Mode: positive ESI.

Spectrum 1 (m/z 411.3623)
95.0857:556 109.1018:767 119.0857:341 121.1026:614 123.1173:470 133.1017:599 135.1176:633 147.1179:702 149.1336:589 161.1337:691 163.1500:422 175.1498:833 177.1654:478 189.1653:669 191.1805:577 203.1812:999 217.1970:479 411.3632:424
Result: C29H47O+; most likely C29H46O as [M+H]+. No structure assigned. Likely class: Prenol lipids. It comes off at 401 s.
Fragment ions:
m/z 95.0857 C7H11+
m/z 109.1018 C8H13+
m/z 119.0857 C9H11+
m/z 121.1026 C9H13+
m/z 123.1173 C9H15+
m/z 133.1017 C10H13+
m/z 135.1176 C10H15+
m/z 147.1179 C11H15+
m/z 149.1336 C11H17+
m/z 161.1337 C12H17+
m/z 163.1500 C12H19+
m/z 175.1498 C13H19+
m/z 177.1654 C13H21+
m/z 189.1653 C14H21+
m/z 191.1805 C14H23+
m/z 203.1812 C15H23+
m/z 217.1970 C16H25+
m/z 411.3632 precursor
Structure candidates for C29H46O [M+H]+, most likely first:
CC1(C)CCC2CCC3(C)C(=CCC4C5(C)CCC(=O)C(C)(C)C5CCC43C)C2C1 (29%)
CC1CCC2(C)CCC3(C)C(=CCC4C5(C)CCC(=O)C(C)C5CCC43C)C2C1C (3%)
not listed (68%)

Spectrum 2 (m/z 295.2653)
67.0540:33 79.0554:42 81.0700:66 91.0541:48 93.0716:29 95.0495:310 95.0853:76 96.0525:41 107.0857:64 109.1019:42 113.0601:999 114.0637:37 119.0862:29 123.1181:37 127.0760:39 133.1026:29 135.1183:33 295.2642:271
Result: Composition C19H35O2+; not identified further. It comes off at 376 s.
Fragment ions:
m/z 79.0554 C6H7+
m/z 81.0700 C6H9+
m/z 91.0541 C7H7+
m/z 95.0495 C6H7O+
m/z 95.0853 C7H11+
m/z 107.0857 C8H11+
m/z 109.1019 C8H13+
m/z 113.0601 C6H9O2+
m/z 295.2642 precursor

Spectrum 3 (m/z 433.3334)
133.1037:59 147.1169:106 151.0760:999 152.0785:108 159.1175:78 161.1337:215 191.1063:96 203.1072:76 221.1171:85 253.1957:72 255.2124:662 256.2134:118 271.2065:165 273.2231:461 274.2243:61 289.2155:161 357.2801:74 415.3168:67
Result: C27H45O4+; most likely C27H44O4 as [M+H]+. No structure assigned. It comes off at 380 s.
Fragment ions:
m/z 133.1037 C10H13+
m/z 147.1169 C11H15+
m/z 151.0760 C9H11O2+
m/z 159.1175 C12H15+
m/z 161.1337 C12H17+
m/z 191.1063 C12H15O2+
m/z 203.1072 C13H15O2+
m/z 221.1171 C13H17O3+
m/z 255.2124 C19H27+
m/z 271.2065 C19H27O+
m/z 273.2231 C19H29O+
m/z 289.2155 C19H29O2+
m/z 357.2801 C24H37O2+

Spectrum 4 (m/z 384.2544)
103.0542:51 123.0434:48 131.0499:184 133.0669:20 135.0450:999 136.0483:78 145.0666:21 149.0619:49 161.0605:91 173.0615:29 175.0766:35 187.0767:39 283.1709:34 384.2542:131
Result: C24H33NO3, seen as [M+H]+. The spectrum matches guineensine, CC(C)CNC(=O)C=CC=CCCCCCCC=Cc1ccc2c(c1)OCO2 (MSI level 2). Chain, branch and double-bond positions are not determined. It comes off at 373 s.
Fragment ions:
m/z 103.0542 C8H7+
m/z 123.0434 C7H7O2+
m/z 131.0499 C9H7O+
m/z 133.0669 C9H9O+
m/z 135.0450 C8H7O2+
m/z 145.0666 C10H9O+
m/z 149.0619 C9H9O2+
m/z 161.0605 C10H9O2+
m/z 173.0615 C11H9O2+
m/z 175.0766 C11H11O2+
m/z 187.0767 C12H11O2+
m/z 283.1709 C19H23O2+
m/z 384.2542 precursor

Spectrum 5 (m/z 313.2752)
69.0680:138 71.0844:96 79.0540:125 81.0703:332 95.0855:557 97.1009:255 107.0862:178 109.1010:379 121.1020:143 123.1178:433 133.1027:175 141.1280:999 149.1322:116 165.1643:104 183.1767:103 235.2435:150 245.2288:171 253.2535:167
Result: C19H37O3+; most likely C19H36O3 as [M+H]+. No structure assigned. It comes off at 409 s.
Fragment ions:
m/z 71.0844 C5H11+
m/z 79.0540 C6H7+
m/z 81.0703 C6H9+
m/z 95.0855 C7H11+
m/z 97.1009 C7H13+
m/z 107.0862 C8H11+
m/z 109.1010 C8H13+
m/z 121.1020 C9H13+
m/z 123.1178 C9H15+
m/z 133.1027 C10H13+
m/z 141.1280 C9H17O+
m/z 149.1322 C11H17+
m/z 165.1643 C12H21+
m/z 183.1767 C12H23O+
m/z 235.2435 C17H31+
m/z 245.2288 C18H29+
m/z 253.2535 C17H33O+
Structure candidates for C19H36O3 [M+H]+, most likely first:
Methyl 10-oxooctadecanoate, CCCCCCCCC(=O)CCCCCCCCC(=O)OC (10%)
not listed (90%)

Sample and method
Organism: Homo sapiens
MS platform: maXis
Preparation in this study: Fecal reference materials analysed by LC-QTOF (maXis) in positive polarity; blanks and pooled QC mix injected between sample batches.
Method: positive polarity, maXis Q-TOF
Material: homogenized human fecal material
Project: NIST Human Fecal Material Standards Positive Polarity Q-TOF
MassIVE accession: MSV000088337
